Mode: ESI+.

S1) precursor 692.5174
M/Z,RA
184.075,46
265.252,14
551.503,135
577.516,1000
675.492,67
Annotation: Ion formula C37H75NO8P+; adduct and structure open. Retention time: 6.5 min.
Annotated peaks: 184.075: C12H10NO+; 551.503: C35H67O4+ (C2H8NO4P lost); 675.492: C37H72O8P+ (NH3 lost)

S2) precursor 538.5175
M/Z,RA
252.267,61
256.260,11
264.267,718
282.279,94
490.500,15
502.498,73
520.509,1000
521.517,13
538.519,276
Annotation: Cer 18:1;O2/16:0, C34H67NO3, [M+H]+; ceramide by its class-specific fragments. Double-bond positions are not determined. Retention time: 6.7 min.
Annotated peaks: 264.267: C18H34N+; 282.279: C18H36NO+; 502.498: C34H64NO+ (2 H2O lost); 520.509: C34H66NO2+ (H2O lost); 538.519: C34H68NO3+ precursor

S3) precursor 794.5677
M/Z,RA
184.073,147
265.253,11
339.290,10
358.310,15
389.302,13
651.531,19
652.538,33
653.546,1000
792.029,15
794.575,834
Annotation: The ion is best explained as C45H81NO8P+. Retention time: 6.8 min.
Annotated peaks: 184.073: C5H15NO4P+; 794.575: C45H81NO8P+ precursor

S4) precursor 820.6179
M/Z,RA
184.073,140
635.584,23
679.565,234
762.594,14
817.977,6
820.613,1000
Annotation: Lipid: PC O-40:6 (C48H86NO7P, [M+H]+). Retention time: 7.0 min.
Annotated peaks: 184.073: C5H15NO4P+; 820.613: C48H87NO7P+ precursor

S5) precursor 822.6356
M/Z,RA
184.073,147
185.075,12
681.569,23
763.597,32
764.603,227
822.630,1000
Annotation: ether phosphatidylcholine; PC O-40:5; C48H88NO7P; [M+H]+. Retention time: 7.1 min.
Annotated peaks: 184.073: C5H15NO4P+; 763.597: C46H84O6P+ (C2H5NO lost); 764.603: C46H85O6P+•; 822.630: C48H89NO7P+ precursor

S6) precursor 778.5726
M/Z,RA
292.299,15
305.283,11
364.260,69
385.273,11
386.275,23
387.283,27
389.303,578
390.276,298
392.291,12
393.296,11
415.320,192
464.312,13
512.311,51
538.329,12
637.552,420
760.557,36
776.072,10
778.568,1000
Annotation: Level 3: related to PE O-38:6, with +C2H4 (+28.0313 Da). 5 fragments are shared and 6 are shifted. Formula C45H80NO7P, [M+H]+. The formula is firmer than the structure. Retention time: 7.1 min.
Annotated peaks: 292.299: C20H38N+; 364.260: C18H39NO4P+; 389.303: C25H41O3+; 390.276: C20H41NO4P+; 392.291: C20H43NO4P+; 415.320: C27H43O3+; 538.329: C29H49NO6P+; 778.568: C45H81NO7P+ precursor

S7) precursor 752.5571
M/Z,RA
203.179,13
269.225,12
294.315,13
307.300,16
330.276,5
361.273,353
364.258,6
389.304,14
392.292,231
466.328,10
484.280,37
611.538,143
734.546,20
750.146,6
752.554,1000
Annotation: Lipid PE O-38:5 (C43H78NO7P, [M+H]+); chains and positions are not fixed. Retention time: 7.3 min.
Annotated peaks: 307.300: C21H39O+; 361.273: C23H37O3+; 389.304: C25H41O3+; 392.292: C20H43NO4P+; 484.280: C25H43NO6P+; 611.538: C41H71O3+ (C2H8NO4P lost); 734.546: C43H77NO6P+ (H2O lost); 752.554: C43H79NO7P+ precursor

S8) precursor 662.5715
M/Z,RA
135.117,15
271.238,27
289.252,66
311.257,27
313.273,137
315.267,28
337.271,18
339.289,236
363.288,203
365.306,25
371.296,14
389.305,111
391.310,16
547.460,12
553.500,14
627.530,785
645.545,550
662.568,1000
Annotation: Fragments are those of a diacylglycerol. Mass fits DG 38:4, C41H72O5, as [M+NH4]+. Retention time: 7.8 min.
Annotated peaks: 289.252: C20H33O+; 313.273: C19H37O3+; 339.289: C21H39O3+; 363.288: C23H39O3+; 389.305: C25H41O3+; 645.545: C41H73O5+ (NH3 lost); 662.568: C41H76NO5+ precursor

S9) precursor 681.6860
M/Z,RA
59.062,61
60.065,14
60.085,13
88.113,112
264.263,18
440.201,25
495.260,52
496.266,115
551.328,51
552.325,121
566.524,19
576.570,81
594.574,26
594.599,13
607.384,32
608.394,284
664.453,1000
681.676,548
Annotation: Unassigned. Retention time: 8.0 min.

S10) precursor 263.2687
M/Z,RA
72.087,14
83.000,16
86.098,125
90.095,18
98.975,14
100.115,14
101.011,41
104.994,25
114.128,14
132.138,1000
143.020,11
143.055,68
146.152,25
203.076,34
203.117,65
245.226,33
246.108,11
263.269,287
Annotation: Ion formula C14H35N2O2+; adduct and structure open. Another ion of the same compound would help confirm this. Retention time: 8.0 min.
Annotated peaks: 132.138: C7H18NO+ (C7H17NO lost); 263.269: C14H35N2O2+ precursor

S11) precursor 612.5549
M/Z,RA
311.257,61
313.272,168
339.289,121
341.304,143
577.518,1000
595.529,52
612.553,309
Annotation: Likely formula C37H70O5 ([M+NH4]+, ion C37H74NO5+). Class: Glycerolipids. Retention time: 8.0 min.
Annotated peaks: 311.257: C19H35O3+; 313.272: C19H37O3+; 339.289: C21H39O3+; 341.304: C21H41O3+; 577.518: C37H69O4+ (H2O + NH3 lost); 595.529: C37H71O5+ (NH3 lost); 612.553: C37H74NO5+ precursor

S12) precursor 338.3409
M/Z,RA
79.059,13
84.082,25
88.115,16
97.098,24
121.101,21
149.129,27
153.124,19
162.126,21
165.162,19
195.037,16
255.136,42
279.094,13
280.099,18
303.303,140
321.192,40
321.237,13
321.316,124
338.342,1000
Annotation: Ion formula C22H44NO+; adduct and structure open. Retention time: 8.1 min.
Annotated peaks: 121.101: C9H13+; 303.303: C22H39+ (H2O + NH3 lost); 321.316: C22H41O+ (NH3 lost); 338.342: C22H44NO+ precursor

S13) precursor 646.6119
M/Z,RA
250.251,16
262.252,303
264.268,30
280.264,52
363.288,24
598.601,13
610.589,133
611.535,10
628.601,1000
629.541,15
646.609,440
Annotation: Likely formula C42H79NO3 ([M+H]+, ion C42H80NO3+). Retention time: 8.2 min.
Annotated peaks: 262.252: C18H32N+; 280.264: C18H34NO+; 610.589: C42H76NO+ (2 H2O lost); 628.601: C42H78NO2+ (H2O lost); 646.609: C42H80NO3+ precursor

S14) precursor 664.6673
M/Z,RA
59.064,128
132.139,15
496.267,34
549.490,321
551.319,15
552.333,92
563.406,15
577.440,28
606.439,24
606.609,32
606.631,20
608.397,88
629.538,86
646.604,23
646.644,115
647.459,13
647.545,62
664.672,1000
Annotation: No annotation. Retention time: 8.5 min.

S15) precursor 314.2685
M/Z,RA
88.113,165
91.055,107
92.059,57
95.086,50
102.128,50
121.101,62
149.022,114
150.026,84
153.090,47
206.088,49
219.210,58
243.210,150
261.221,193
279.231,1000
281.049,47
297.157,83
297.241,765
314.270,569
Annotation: Likely formula C18H32O3 ([M+NH4]+, ion C18H36NO3+). Retention time: 17.6 min.
Annotated peaks: 95.086: C7H11+; 121.101: C9H13+ (C9H23NO3 lost); 153.090: C9H13O2+ (C9H23NO lost); 219.210: C16H27+ (C2H9NO3 lost); 243.210: C18H27+ (H9NO3 lost); 261.221: C18H29O+ (2 H2O + NH3 lost); 279.231: C18H31O2+ (H2O + NH3 lost); 297.241: C18H33O3+ (NH3 lost); 314.270: C18H36NO3+ precursor

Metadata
Sample origin: Homo sapiens
Strain: GSC 8-11
Genotype: scrambled shRNA control
Material: cultured cells
Project: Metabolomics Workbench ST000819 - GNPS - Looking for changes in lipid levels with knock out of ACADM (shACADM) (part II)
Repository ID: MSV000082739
